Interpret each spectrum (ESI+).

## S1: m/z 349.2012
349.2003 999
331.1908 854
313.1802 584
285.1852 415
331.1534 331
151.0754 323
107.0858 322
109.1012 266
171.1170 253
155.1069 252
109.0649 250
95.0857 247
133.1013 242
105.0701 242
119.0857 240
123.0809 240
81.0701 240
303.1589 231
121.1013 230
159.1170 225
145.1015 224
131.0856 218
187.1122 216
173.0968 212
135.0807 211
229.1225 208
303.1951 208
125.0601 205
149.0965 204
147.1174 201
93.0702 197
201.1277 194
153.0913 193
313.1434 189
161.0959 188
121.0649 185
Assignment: Likely formula C20H28O5 ([M+H]+, ion C20H29O5+). Retention 447 s.
Peaks: 349.2003 C20H29O5+ (precursor); 331.1908 C20H27O4+ (loss of H2O); 313.1802 C20H25O3+ (loss of 2 H2O); 303.1951 C19H27O3+ (loss of CH2O2); 303.1589 C18H23O4+ (loss of C2H6O); 285.1852 C19H25O2+ (loss of CH2O2 + H2O); 229.1225 C15H17O2+; 201.1277 C14H17O+; 187.1122 C13H15O+; 173.0968 C12H13O+; 171.1170 C13H15+; 161.0959 C11H13O+; 159.1170 C12H15+; 155.1069 C9H15O2+; 153.0913 C9H13O2+; 151.0754 C9H11O2+; 149.0965 C10H13O+; 147.1174 C11H15+; 145.1015 C11H13+; 135.0807 C9H11O+; 133.1013 C10H13+; 131.0856 C10H11+; 125.0601 C7H9O2+; 123.0809 C8H11O+; 121.1013 C9H13+; 121.0649 C8H9O+; 119.0857 C9H11+; 109.1012 C8H13+; 109.0649 C7H9O+; 107.0858 C8H11+; 105.0701 C8H9+; 95.0857 C7H11+; 93.0702 C7H9+; 81.0701 C6H9+

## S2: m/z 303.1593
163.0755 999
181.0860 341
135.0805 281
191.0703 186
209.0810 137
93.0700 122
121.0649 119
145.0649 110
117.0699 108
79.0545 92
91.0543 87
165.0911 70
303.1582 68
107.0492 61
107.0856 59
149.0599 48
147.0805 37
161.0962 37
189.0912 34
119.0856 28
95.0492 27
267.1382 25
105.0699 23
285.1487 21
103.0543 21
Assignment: The ion is C18H23O4+. Retention 471 s.
Peaks: 303.1582 C18H23O4+ (precursor); 209.0810 C11H13O4+ (loss of C7H10); 191.0703 C11H11O3+; 181.0860 C10H13O3+; 165.0911 C10H13O2+; 163.0755 C10H11O2+; 149.0599 C9H9O2+; 145.0649 C10H9O+; 135.0805 C9H11O+; 121.0649 C8H9O+; 117.0699 C9H9+; 107.0856 C8H11+; 107.0492 C7H7O+; 93.0700 C7H9+; 91.0543 C7H7+; 79.0545 C6H7+

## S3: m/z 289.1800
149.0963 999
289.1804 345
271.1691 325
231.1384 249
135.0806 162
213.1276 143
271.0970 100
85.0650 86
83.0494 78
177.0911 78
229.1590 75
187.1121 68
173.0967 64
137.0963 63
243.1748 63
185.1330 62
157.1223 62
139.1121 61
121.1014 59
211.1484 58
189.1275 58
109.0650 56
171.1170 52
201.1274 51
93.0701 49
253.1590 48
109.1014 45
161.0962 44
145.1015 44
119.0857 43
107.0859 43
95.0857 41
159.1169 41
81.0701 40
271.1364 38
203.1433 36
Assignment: The ion is C18H25O3+. Retention 444 s.
Peaks: 289.1804 C18H25O3+ (precursor); 271.1691 C18H23O2+ (loss of H2O); 253.1590 C18H21O+ (loss of 2 H2O); 243.1748 C17H23O+ (loss of CH2O2); 231.1384 C15H19O2+ (loss of C3H6O); 229.1590 C16H21O+ (loss of C2H4O2); 213.1276 C15H17O+ (loss of C3H8O2); 211.1484 C16H19+ (loss of C2H6O3); 201.1274 C14H17O+ (loss of C4H8O2); 189.1275 C13H17O+; 187.1121 C13H15O+; 185.1330 C14H17+; 177.0911 C11H13O2+; 173.0967 C12H13O+; 171.1170 C13H15+; 161.0962 C11H13O+; 159.1169 C12H15+; 157.1223 C9H17O2+; 149.0963 C10H13O+; 145.1015 C11H13+; 139.1121 C9H15O+; 137.0963 C9H13O+; 135.0806 C9H11O+; 121.1014 C9H13+; 119.0857 C9H11+; 109.1014 C8H13+; 109.0650 C7H9O+; 107.0859 C8H11+; 95.0857 C7H11+; 93.0701 C7H9+; 85.0650 C5H9O+; 83.0494 C5H7O+; 81.0701 C6H9+

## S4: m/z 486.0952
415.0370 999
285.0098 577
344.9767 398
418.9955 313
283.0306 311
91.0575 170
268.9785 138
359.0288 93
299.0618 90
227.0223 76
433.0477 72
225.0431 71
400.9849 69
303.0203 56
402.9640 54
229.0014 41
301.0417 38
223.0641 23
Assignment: Not annotated. Retention 470 s.

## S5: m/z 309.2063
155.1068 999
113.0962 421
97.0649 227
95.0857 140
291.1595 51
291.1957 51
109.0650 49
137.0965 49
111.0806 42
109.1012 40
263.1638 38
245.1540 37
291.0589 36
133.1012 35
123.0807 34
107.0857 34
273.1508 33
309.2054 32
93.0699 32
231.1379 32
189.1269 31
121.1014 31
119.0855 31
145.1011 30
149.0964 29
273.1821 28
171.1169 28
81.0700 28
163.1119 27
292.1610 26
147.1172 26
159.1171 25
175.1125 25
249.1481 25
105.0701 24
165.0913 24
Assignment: The ion is C18H29O4+. Retention 440 s.
Peaks: 309.2054 C18H29O4+ (precursor); 291.1957 C18H27O3+ (loss of H2O); 155.1068 C9H15O2+; 137.0965 C9H13O+; 113.0962 C7H13O+; 111.0806 C7H11O+; 109.0650 C7H9O+; 97.0649 C6H9O+; 95.0857 C7H11+

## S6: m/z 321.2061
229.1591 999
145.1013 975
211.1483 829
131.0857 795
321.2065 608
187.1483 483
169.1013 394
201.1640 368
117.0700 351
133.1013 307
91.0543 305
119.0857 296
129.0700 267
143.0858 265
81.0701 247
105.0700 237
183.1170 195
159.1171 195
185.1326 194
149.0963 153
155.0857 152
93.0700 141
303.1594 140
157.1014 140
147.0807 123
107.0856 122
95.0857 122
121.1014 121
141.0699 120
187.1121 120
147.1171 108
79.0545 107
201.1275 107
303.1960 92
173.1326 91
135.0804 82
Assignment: The ion is C19H29O4+. Retention 434 s.
Peaks: 321.2065 C19H29O4+ (precursor); 303.1960 C19H27O3+ (loss of H2O); 229.1591 C16H21O+ (loss of C3H8O3); 211.1483 C16H19+; 201.1640 C15H21+; 201.1275 C14H17O+; 187.1483 C14H19+; 187.1121 C13H15O+; 185.1326 C14H17+; 173.1326 C13H17+; 169.1013 C13H13+; 159.1171 C12H15+; 157.1014 C12H13+; 155.0857 C12H11+; 149.0963 C10H13O+; 147.1171 C11H15+; 147.0807 C10H11O+; 145.1013 C11H13+; 143.0858 C11H11+; 141.0699 C11H9+; 135.0804 C9H11O+; 133.1013 C10H13+; 131.0857 C10H11+; 129.0700 C10H9+; 121.1014 C9H13+; 119.0857 C9H11+; 117.0700 C9H9+; 107.0856 C8H11+; 105.0700 C8H9+; 95.0857 C7H11+; 93.0700 C7H9+; 91.0543 C7H7+; 81.0701 C6H9+; 79.0545 C6H7+

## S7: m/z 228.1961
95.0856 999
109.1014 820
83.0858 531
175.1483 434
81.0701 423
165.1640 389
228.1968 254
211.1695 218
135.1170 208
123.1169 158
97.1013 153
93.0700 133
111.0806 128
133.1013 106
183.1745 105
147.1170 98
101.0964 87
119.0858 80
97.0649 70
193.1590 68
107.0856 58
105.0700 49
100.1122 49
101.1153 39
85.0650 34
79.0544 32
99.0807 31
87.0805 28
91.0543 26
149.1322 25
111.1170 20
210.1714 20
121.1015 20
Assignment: The ion is C13H26NO2+. Likely class: Fatty Acyls. Retention 449 s.
Peaks: 228.1968 C13H26NO2+ (precursor); 211.1695 C13H23O2+ (loss of NH3); 193.1590 C13H21O+ (loss of H2O + NH3); 183.1745 C12H23O+ (loss of CH3NO); 175.1483 C13H19+ (loss of 2 H2O + NH3); 165.1640 C12H21+ (loss of CH5NO2); 147.1170 C11H15+ (loss of C2H11NO2); 135.1170 C10H15+ (loss of C3H11NO2); 133.1013 C10H13+ (loss of C3H13NO2); 123.1169 C9H15+; 119.0858 C9H11+; 111.0806 C7H11O+; 109.1014 C8H13+; 107.0856 C8H11+; 105.0700 C8H9+; 101.0964 C6H13O+; 100.1122 C6H14N+; 97.1013 C7H13+; 97.0649 C6H9O+; 95.0856 C7H11+; 93.0700 C7H9+; 83.0858 C6H11+; 81.0701 C6H9+

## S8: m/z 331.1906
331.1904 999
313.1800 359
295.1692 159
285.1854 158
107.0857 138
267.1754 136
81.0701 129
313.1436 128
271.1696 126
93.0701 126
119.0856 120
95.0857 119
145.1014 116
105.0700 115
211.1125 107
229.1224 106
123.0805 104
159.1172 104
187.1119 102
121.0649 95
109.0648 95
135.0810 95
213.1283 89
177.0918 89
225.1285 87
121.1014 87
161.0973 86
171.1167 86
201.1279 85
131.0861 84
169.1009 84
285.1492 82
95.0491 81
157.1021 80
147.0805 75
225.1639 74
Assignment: The ion is C20H27O4+. Retention 457 s.
Peaks: 331.1904 C20H27O4+ (precursor); 313.1800 C20H25O3+ (loss of H2O); 295.1692 C20H23O2+ (loss of 2 H2O); 285.1854 C19H25O2+ (loss of CH2O2); 285.1492 C18H21O3+ (loss of C2H6O); 271.1696 C18H23O2+ (loss of C2H4O2); 267.1754 C19H23O+ (loss of CH2O2 + H2O); 229.1224 C15H17O2+; 225.1639 C17H21+; 225.1285 C16H17O+; 213.1283 C15H17O+; 211.1125 C15H15O+; 201.1279 C14H17O+; 187.1119 C13H15O+; 177.0918 C11H13O2+; 171.1167 C13H15+; 169.1009 C13H13+; 159.1172 C12H15+; 157.1021 C12H13+; 147.0805 C10H11O+; 145.1014 C11H13+; 135.0810 C9H11O+; 131.0861 C10H11+; 123.0805 C8H11O+; 121.1014 C9H13+; 121.0649 C8H9O+; 119.0856 C9H11+; 109.0648 C7H9O+; 107.0857 C8H11+; 105.0700 C8H9+; 95.0857 C7H11+; 95.0491 C6H7O+; 93.0701 C7H9+; 81.0701 C6H9+

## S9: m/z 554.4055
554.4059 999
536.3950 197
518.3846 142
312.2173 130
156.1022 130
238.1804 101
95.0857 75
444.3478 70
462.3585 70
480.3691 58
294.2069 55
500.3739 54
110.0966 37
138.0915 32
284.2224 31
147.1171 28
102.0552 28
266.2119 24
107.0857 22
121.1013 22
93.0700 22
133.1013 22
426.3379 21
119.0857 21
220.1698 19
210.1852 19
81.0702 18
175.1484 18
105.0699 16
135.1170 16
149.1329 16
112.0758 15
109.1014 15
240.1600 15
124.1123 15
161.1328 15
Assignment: The ion is C31H56NO7+. Retention 473 s.
Peaks: 554.4059 C31H56NO7+ (precursor); 536.3950 C31H54NO6+ (loss of H2O); 518.3846 C31H52NO5+ (loss of 2 H2O); 500.3739 C31H50NO4+ (loss of 3 H2O); 480.3691 C28H50NO5+ (loss of C3H6O2); 462.3585 C28H48NO4+ (loss of C3H8O3); 444.3478 C28H46NO3+; 426.3379 C28H44NO2+; 312.2173 C17H30NO4+; 294.2069 C17H28NO3+; 284.2224 C16H30NO3+; 266.2119 C16H28NO2+; 240.1600 C13H22NO3+; 238.1804 C14H24NO2+; 220.1698 C14H22NO+; 210.1852 C13H24NO+; 175.1484 C13H19+; 161.1328 C12H17+; 156.1022 C8H14NO2+; 149.1329 C11H17+; 147.1171 C11H15+; 138.0915 C8H12NO+; 135.1170 C10H15+; 133.1013 C10H13+; 124.1123 C8H14N+; 121.1013 C9H13+; 119.0857 C9H11+; 112.0758 C6H10NO+; 110.0966 C7H12N+; 109.1014 C8H13+; 107.0857 C8H11+; 105.0699 C8H9+; 102.0552 C4H8NO2+; 95.0857 C7H11+; 93.0700 C7H9+; 81.0702 C6H9+

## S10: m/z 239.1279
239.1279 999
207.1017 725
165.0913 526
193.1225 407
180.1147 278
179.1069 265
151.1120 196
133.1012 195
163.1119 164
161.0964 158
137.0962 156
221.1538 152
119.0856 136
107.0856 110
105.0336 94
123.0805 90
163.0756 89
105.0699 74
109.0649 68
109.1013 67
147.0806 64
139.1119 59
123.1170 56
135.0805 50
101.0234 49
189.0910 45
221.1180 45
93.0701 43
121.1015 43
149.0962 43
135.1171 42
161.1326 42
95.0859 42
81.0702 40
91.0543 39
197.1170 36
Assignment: Likely formula C13H18O4 ([M+H]+, ion C13H19O4+). Retention 468 s.
Peaks: 239.1279 C13H19O4+ (precursor); 221.1180 C13H17O3+ (loss of H2O); 207.1017 C12H15O3+ (loss of CH4O); 197.1170 C11H17O3+ (loss of C2H2O); 193.1225 C12H17O2+ (loss of CH2O2); 189.0910 C12H13O2+ (loss of CH6O2); 180.1147 C11H16O2+•; 179.1069 C11H15O2+ (loss of C2H4O2); 165.0913 C10H13O2+ (loss of C3H6O2); 163.1119 C11H15O+ (loss of C2H4O3); 163.0756 C10H11O2+ (loss of C3H8O2); 161.1326 C12H17+ (loss of CH2O4); 161.0964 C11H13O+ (loss of C2H6O3); 151.1120 C10H15O+ (loss of C3H4O3); 149.0962 C10H13O+ (loss of C3H6O3); 147.0806 C10H11O+ (loss of C3H8O3); 139.1119 C9H15O+; 137.0962 C9H13O+; 135.1171 C10H15+; 135.0805 C9H11O+; 133.1012 C10H13+; 123.1170 C9H15+; 123.0805 C8H11O+; 121.1015 C9H13+; 119.0856 C9H11+; 109.1013 C8H13+; 109.0649 C7H9O+; 107.0856 C8H11+; 105.0699 C8H9+; 105.0336 C7H5O+; 101.0234 C4H5O3+; 95.0859 C7H11+; 93.0701 C7H9+; 91.0543 C7H7+; 81.0702 C6H9+

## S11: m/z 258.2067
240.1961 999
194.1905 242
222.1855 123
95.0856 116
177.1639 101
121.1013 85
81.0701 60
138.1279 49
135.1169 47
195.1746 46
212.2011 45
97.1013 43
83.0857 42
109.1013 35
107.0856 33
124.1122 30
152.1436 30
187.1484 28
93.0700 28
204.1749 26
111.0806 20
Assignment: Likely formula C14H27NO3 ([M+H]+, ion C14H28NO3+). Likely class: Fatty Acyls. Retention 476 s.
Peaks: 240.1961 C14H26NO2+ (loss of H2O); 222.1855 C14H24NO+ (loss of 2 H2O); 212.2011 C13H26NO+ (loss of CH2O2); 195.1746 C13H23O+ (loss of CH5NO2); 194.1905 C13H24N+ (loss of CH2O2 + H2O); 177.1639 C13H21+ (loss of CH7NO3); 138.1279 C9H16N+; 135.1169 C10H15+; 121.1013 C9H13+; 97.1013 C7H13+; 95.0856 C7H11+; 83.0857 C6H11+; 81.0701 C6H9+
Possible structures for C14H27NO3 [M+H]+ (probability): 14-amino-14-oxotetradecanoic acid, NC(=O)CCCCCCCCCCCCC(=O)O (in silico) (0.12); 14-amino-7-oxotetradecanoic acid, NCCCCCCCC(=O)CCCCCC(=O)O (0.06); other (0.82)

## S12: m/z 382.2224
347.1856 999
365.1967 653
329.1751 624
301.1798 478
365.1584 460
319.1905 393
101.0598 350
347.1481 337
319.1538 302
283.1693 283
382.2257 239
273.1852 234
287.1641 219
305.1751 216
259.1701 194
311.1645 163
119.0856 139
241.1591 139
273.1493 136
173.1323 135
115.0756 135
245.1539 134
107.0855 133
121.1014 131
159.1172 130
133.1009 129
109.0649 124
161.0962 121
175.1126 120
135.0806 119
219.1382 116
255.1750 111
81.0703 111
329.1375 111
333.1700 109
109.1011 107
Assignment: Likely formula C20H28O6 ([M+NH4]+, ion C20H32NO6+). Retention 432 s.
Peaks: 382.2257 C20H32NO6+ (precursor); 365.1967 C20H29O6+ (loss of NH3); 347.1856 C20H27O5+ (loss of H2O + NH3); 333.1700 C19H25O5+ (loss of CH7NO); 329.1751 C20H25O4+ (loss of 2 H2O + NH3); 319.1905 C19H27O4+ (loss of CH5NO2); 319.1538 C18H23O5+ (loss of C2H9NO); 311.1645 C20H23O3+ (loss of H9NO3); 305.1751 C18H25O4+ (loss of C2H7NO2); 301.1798 C19H25O3+ (loss of CH7NO3); 287.1641 C18H23O3+ (loss of C2H9NO3); 283.1693 C19H23O2+ (loss of CH9NO4); 273.1852 C18H25O2+; 273.1493 C17H21O3+; 259.1701 C17H23O2+; 255.1750 C18H23O+; 245.1539 C16H21O2+; 241.1591 C17H21O+; 219.1382 C14H19O2+; 175.1126 C12H15O+; 173.1323 C13H17+; 161.0962 C11H13O+; 159.1172 C12H15+; 135.0806 C9H11O+; 133.1009 C10H13+; 121.1014 C9H13+; 119.0856 C9H11+; 115.0756 C6H11O2+; 109.1011 C8H13+; 109.0649 C7H9O+; 107.0855 C8H11+; 101.0598 C5H9O2+; 81.0703 C6H9+

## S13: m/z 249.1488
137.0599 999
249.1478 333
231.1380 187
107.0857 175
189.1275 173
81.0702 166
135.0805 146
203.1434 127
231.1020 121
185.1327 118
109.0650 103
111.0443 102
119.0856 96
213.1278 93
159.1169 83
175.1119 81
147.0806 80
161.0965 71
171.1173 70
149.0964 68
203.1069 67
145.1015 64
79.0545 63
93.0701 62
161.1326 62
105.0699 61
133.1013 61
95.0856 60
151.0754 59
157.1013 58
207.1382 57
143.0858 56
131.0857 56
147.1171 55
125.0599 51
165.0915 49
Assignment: Likely formula C15H20O3 ([M+H]+, ion C15H21O3+). Retention 437 s.
Peaks: 249.1478 C15H21O3+ (precursor); 231.1380 C15H19O2+ (loss of H2O); 213.1278 C15H17O+ (loss of 2 H2O); 207.1382 C13H19O2+ (loss of C2H2O); 203.1434 C14H19O+ (loss of CH2O2); 203.1069 C13H15O2+ (loss of C2H6O); 189.1275 C13H17O+ (loss of C2H4O2); 185.1327 C14H17+ (loss of CH2O2 + H2O); 175.1119 C12H15O+ (loss of C3H6O2); 171.1173 C13H15+ (loss of C2H6O3); 165.0915 C10H13O2+ (loss of C5H8O); 161.1326 C12H17+ (loss of C3H4O3); 161.0965 C11H13O+ (loss of C4H8O2); 159.1169 C12H15+ (loss of C3H6O3); 157.1013 C12H13+ (loss of C3H8O3); 151.0754 C9H11O2+ (loss of C6H10O); 149.0964 C10H13O+; 147.1171 C11H15+; 147.0806 C10H11O+; 145.1015 C11H13+; 143.0858 C11H11+; 137.0599 C8H9O2+; 135.0805 C9H11O+; 133.1013 C10H13+; 131.0857 C10H11+; 125.0599 C7H9O2+; 119.0856 C9H11+; 111.0443 C6H7O2+; 109.0650 C7H9O+; 107.0857 C8H11+; 105.0699 C8H9+; 95.0856 C7H11+; 93.0701 C7H9+; 81.0702 C6H9+; 79.0545 C6H7+

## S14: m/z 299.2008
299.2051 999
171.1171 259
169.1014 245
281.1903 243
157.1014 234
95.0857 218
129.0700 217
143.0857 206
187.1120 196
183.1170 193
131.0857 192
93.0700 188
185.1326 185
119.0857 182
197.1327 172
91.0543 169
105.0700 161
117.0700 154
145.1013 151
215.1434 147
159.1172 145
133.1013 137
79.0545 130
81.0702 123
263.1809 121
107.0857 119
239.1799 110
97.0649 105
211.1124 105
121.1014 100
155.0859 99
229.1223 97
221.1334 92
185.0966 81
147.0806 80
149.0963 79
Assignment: Not annotated. Retention 437 s.

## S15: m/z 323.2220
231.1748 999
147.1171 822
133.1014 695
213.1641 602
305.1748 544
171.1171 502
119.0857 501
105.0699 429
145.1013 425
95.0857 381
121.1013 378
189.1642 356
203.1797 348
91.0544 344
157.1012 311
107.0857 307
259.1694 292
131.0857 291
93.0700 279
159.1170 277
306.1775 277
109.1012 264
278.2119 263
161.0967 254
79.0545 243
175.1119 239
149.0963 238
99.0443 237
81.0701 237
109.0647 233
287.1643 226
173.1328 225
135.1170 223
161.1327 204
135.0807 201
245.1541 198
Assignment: The ion is C19H31O4+. Retention 463 s.
Peaks: 259.1694 C17H23O2+ (loss of C2H8O2); 245.1541 C16H21O2+ (loss of C3H10O2); 231.1748 C16H23O+ (loss of C3H8O3); 213.1641 C16H21+; 203.1797 C15H23+; 189.1642 C14H21+; 175.1119 C12H15O+; 173.1328 C13H17+; 171.1171 C13H15+; 161.1327 C12H17+; 161.0967 C11H13O+; 159.1170 C12H15+; 157.1012 C12H13+; 149.0963 C10H13O+; 147.1171 C11H15+; 145.1013 C11H13+; 135.1170 C10H15+; 135.0807 C9H11O+; 133.1014 C10H13+; 131.0857 C10H11+; 121.1013 C9H13+; 119.0857 C9H11+; 109.1012 C8H13+; 109.0647 C7H9O+; 107.0857 C8H11+; 105.0699 C8H9+; 99.0443 C5H7O2+; 95.0857 C7H11+; 93.0700 C7H9+; 91.0544 C7H7+; 81.0701 C6H9+; 79.0545 C6H7+

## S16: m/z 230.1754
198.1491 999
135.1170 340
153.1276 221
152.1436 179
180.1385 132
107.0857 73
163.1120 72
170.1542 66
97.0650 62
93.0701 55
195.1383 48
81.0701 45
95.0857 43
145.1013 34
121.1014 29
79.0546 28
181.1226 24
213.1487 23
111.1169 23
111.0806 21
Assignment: Likely formula C12H23NO3 ([M+H]+, ion C12H24NO3+). Likely class: Fatty Acyls. Retention 438 s.
Peaks: 198.1491 C11H20NO2+ (loss of CH4O); 195.1383 C12H19O2+ (loss of H2O + NH3); 180.1385 C11H18NO+ (loss of CH6O2); 170.1542 C10H20NO+ (loss of C2H4O2); 163.1120 C11H15O+ (loss of CH9NO2); 153.1276 C10H17O+ (loss of C2H7NO2); 152.1436 C10H18N+ (loss of C2H6O3); 135.1170 C10H15+ (loss of C2H9NO3); 107.0857 C8H11+; 97.0650 C6H9O+; 95.0857 C7H11+; 93.0701 C7H9+; 81.0701 C6H9+

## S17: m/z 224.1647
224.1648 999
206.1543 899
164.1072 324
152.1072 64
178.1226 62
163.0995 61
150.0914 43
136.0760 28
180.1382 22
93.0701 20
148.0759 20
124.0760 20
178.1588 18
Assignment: Likely formula C13H21NO2 ([M+H]+, ion C13H22NO2+). Retention 472 s.
Peaks: 224.1648 C13H22NO2+ (precursor); 206.1543 C13H20NO+ (loss of H2O); 178.1226 C11H16NO+ (loss of C2H6O); 164.1072 C10H14NO+ (loss of C3H8O); 152.1072 C9H14NO+ (loss of C4H8O); 150.0914 C9H12NO+ (loss of C4H10O)

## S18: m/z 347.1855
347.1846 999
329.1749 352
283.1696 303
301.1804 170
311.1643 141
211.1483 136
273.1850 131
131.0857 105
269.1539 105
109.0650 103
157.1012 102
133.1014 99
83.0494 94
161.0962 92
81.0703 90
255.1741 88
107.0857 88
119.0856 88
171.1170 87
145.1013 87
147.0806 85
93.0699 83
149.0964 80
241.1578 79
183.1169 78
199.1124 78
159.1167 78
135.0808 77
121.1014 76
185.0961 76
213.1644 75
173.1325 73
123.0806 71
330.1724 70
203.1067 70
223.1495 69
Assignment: The ion is C20H27O5+. Retention 433 s.
Peaks: 347.1846 C20H27O5+ (precursor); 329.1749 C20H25O4+ (loss of H2O); 311.1643 C20H23O3+ (loss of 2 H2O); 301.1804 C19H25O3+ (loss of CH2O2); 283.1696 C19H23O2+ (loss of CH2O2 + H2O); 273.1850 C18H25O2+ (loss of C2H2O3); 269.1539 C18H21O2+ (loss of C2H6O3); 255.1741 C18H23O+ (loss of C2H4O4); 213.1644 C16H21+; 211.1483 C16H19+; 203.1067 C13H15O2+; 199.1124 C14H15O+; 185.0961 C13H13O+; 183.1169 C14H15+; 173.1325 C13H17+; 171.1170 C13H15+; 161.0962 C11H13O+; 159.1167 C12H15+; 157.1012 C12H13+; 149.0964 C10H13O+; 147.0806 C10H11O+; 145.1013 C11H13+; 135.0808 C9H11O+; 133.1014 C10H13+; 131.0857 C10H11+; 123.0806 C8H11O+; 121.1014 C9H13+; 119.0856 C9H11+; 109.0650 C7H9O+; 107.0857 C8H11+; 93.0699 C7H9+; 83.0494 C5H7O+; 81.0703 C6H9+

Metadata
Source given for the study: Ocean Environmental Samples
MS platform: Q Exactive
Study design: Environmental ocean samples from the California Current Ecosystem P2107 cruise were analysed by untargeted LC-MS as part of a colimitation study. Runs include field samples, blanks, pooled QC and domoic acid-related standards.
Method: Q Exactive
Study: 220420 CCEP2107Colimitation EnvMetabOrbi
